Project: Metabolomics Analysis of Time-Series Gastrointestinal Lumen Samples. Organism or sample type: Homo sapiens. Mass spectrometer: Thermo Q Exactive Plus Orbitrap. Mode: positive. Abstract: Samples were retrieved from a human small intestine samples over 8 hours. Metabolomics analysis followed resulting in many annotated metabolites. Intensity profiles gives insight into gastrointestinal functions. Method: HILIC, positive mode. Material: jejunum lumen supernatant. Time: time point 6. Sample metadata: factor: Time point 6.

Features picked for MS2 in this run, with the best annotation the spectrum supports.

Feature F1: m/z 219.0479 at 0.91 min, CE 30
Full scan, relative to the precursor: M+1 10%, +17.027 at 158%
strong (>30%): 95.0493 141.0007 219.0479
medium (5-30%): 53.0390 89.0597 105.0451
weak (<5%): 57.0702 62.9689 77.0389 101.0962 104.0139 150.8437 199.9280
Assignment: Assigned ions: 141.0007 C6H5O2S+, 95.0493 C6H7O+, 53.0390 C4H5+. C12H11O2S+; most likely C12H10O2S as [M+H]+. No structure assigned.
Possible structures for C12H10O2S [M+H]+ (probability): Diphenylsulfone, O=S(=O)(c1ccccc1)c1ccccc1 (0.45) | none of these (0.55)

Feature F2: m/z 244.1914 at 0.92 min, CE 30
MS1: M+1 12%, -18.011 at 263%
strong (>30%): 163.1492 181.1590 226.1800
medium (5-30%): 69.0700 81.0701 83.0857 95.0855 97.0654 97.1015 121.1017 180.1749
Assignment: C13H26NO3+; most likely C13H25NO3 as [M+H]+. No structure assigned.
Possible structures for C13H25NO3 [M+H]+ (probability): 12-formamidododecanoic acid, O=CNCCCCCCCCCCCC(=O)O (0.16) | N-Undecanoylglycine, CCCCCCCCCCC(=O)NCC(=O)O (0.09) | 13-amino-13-oxotridecanoic acid, NC(=O)CCCCCCCCCCCC(=O)O (in silico) (0.03) | none of these (0.72)

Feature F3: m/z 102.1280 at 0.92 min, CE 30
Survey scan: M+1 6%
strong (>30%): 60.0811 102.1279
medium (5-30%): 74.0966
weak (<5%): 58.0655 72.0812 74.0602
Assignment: Peaks explained: 74.0966 C4H12N+, 60.0811 C3H10N+, 58.0655 C3H8N+. Ion formula C6H16N+; adduct and structure open.

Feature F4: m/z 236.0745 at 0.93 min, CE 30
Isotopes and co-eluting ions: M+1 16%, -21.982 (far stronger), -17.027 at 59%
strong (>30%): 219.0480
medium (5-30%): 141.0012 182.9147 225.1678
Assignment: Main product ions: 219.0480 C12H11O2S+, 141.0012 C6H5O2S+. Ion formula C12H14NO2S+; adduct and structure open.

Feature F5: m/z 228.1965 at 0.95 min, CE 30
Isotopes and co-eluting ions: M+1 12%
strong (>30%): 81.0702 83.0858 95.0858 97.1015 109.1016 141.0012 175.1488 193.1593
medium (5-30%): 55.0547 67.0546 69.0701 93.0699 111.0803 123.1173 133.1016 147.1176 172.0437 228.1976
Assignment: Fragment formulas: 175.1488 C13H19+, 109.1016 C8H13+, 95.0858 C7H11+. Ion formula C13H26NO2+; adduct and structure open. Likely class: Fatty Acyls.

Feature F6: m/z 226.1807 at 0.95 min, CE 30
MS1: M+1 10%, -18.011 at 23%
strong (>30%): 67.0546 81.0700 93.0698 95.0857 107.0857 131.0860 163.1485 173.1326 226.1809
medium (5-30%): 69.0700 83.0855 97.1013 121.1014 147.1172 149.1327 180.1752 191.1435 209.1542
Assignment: Fragment formulas: 173.1326 C13H17+, 163.1485 C12H19+, 107.0857 C8H11+, 95.0857 C7H11+, 81.0700 C6H9+, 67.0546 C5H7+. Ion formula C13H24NO2+; adduct and structure open.

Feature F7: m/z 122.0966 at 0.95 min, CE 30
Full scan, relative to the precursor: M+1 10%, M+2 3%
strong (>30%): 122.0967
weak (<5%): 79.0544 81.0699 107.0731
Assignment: Main product ions: 81.0699 C6H9+, 79.0544 C6H7+. Ion formula C8H12N+; adduct and structure open.

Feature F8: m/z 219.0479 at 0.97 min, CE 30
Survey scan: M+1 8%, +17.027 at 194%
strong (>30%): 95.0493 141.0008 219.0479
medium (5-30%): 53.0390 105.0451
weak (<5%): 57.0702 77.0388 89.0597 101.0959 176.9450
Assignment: Assigned ions: 141.0008 C6H5O2S+, 95.0493 C6H7O+, 53.0390 C4H5+. Ion formula C12H11O2S+; adduct and structure open. Likely class: Benzene and substituted derivatives.

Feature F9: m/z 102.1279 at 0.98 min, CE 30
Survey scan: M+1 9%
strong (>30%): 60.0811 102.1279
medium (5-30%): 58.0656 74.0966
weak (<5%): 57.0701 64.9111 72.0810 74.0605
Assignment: Assigned ions: 74.0966 C4H12N+, 60.0811 C3H10N+, 58.0656 C3H8N+. Ion formula C6H16N+; adduct and structure open.

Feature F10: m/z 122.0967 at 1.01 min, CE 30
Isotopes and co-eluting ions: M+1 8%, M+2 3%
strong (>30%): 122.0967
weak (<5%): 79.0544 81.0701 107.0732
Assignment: Main product ions: 81.0701 C6H9+, 79.0544 C6H7+. Ion formula C8H12N+; adduct and structure open.

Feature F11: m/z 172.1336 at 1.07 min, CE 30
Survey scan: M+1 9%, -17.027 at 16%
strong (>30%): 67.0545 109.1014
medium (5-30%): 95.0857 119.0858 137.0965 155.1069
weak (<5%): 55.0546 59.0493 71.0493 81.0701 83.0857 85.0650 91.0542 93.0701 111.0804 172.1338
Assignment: Fragment formulas: 155.1069 C9H15O2+, 137.0965 C9H13O+, 119.0858 C9H11+, 109.1014 C8H13+, 95.0857 C7H11+, 67.0545 C5H7+. Ion formula C9H18NO2+; adduct and structure open.

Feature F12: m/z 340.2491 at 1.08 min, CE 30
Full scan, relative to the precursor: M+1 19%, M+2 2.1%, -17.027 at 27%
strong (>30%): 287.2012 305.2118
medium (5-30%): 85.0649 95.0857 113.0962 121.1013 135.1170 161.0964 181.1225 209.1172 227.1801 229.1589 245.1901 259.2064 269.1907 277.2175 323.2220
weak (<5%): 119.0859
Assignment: Fragments: 305.2118 C19H29O3+, 287.2012 C19H27O2+, 245.1901 C17H25O+. C19H34NO4+; most likely C19H30O4 as [M+NH4]+. No structure assigned.

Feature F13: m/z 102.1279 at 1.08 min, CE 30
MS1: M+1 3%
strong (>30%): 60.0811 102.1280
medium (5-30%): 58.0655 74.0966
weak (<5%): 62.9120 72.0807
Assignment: Main product ions: 74.0966 C4H12N+, 60.0811 C3H10N+, 58.0655 C3H8N+. Ion formula C6H16N+; adduct and structure open.

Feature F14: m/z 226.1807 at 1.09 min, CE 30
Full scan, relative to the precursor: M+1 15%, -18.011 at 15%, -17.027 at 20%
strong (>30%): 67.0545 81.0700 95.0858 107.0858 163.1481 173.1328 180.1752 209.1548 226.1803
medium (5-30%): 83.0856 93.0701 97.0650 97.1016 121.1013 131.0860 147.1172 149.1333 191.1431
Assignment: Fragments: 173.1328 C13H17+, 95.0858 C7H11+, 81.0700 C6H9+. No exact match. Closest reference: Brassylic acid, O=C(O)CCCCCCCCCCCC(=O)O ([M+H-H2O]+ 227.1642), shifted by -0.9840 (+HN -O). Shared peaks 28, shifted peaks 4. That gives C13H24NO2+. Most simply O replaced by NH (such as acid to amide), position undetermined. The link is tentative.

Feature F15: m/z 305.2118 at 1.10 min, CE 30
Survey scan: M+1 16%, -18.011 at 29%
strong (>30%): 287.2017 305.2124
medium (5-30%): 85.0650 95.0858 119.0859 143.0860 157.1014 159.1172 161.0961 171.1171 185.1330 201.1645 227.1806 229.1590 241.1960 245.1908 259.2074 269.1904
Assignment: Assigned ions: 287.2017 C19H27O2+, 269.1904 C19H25O+, 245.1908 C17H25O+. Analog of parthenolide (C=C1C(=O)OC2C1CCC(C)=CCCC1(C)OC21); mass difference +56.0626, +C4H8. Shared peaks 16, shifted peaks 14. Formula C19H28O3, [M+H]+. The link is tentative. May be an in-source fragment of F12.

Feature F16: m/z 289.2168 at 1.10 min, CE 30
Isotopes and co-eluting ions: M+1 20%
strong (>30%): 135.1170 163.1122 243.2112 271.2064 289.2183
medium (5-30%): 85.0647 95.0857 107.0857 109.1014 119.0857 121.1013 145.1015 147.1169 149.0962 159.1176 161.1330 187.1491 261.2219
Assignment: Main product ions: 271.2064 C19H27O+, 243.2112 C18H27+, 163.1122 C11H15O+. Ion formula C19H29O2+; adduct and structure open.

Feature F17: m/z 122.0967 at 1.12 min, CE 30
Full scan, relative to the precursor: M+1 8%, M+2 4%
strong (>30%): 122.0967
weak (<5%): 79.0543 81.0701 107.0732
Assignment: Assigned ions: 81.0701 C6H9+, 79.0543 C6H7+. Ion formula C8H12N+; adduct and structure open.

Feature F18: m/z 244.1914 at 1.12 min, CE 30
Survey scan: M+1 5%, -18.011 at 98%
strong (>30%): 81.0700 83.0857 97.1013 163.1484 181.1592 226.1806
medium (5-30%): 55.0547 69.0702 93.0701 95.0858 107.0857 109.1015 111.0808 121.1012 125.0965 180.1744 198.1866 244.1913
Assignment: Fragment formulas: 181.1592 C12H21O+, 163.1484 C12H19+. C13H26NO3+; most likely C13H25NO3 as [M+H]+. No structure assigned.
Possible structures for C13H25NO3 [M+H]+ (probability): 13-amino-13-oxotridecanoic acid, NC(=O)CCCCCCCCCCCC(=O)O (in silico) (0.13) | none of these (0.87)

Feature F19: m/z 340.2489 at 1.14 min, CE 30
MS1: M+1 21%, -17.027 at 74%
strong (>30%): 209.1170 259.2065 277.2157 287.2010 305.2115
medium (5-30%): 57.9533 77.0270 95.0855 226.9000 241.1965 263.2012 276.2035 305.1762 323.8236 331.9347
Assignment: Fragment formulas: 305.2115 C19H29O3+, 287.2010 C19H27O2+, 259.2065 C18H27O+, 241.1965 C18H25+, 209.1170 C12H17O3+, 95.0855 C7H11+. C19H34NO4+; most likely C19H30O4 as [M+NH4]+. No structure assigned.
Possible structures for C19H30O4 [M+NH4]+ (probability): CC12CCCC1C1CCC(CC(=O)O)C(C)(CC(=O)O)C1CC2 (0.37) | CC1(C(=O)O)CCC2C(CCC3CCCCC32C)C1CC(=O)O (0.05) | CC(=CC(=O)O)CCC1CCCC2C(C)(C(=O)O)CCCC12C (0.03) | none of these (0.55)

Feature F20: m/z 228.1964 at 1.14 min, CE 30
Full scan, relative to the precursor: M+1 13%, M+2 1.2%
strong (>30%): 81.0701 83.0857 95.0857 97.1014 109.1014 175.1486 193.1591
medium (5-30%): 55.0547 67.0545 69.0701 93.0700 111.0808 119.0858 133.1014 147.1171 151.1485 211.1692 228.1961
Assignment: Fragment formulas: 175.1486 C13H19+, 109.1014 C8H13+, 95.0857 C7H11+. Ion formula C13H26NO2+; adduct and structure open.
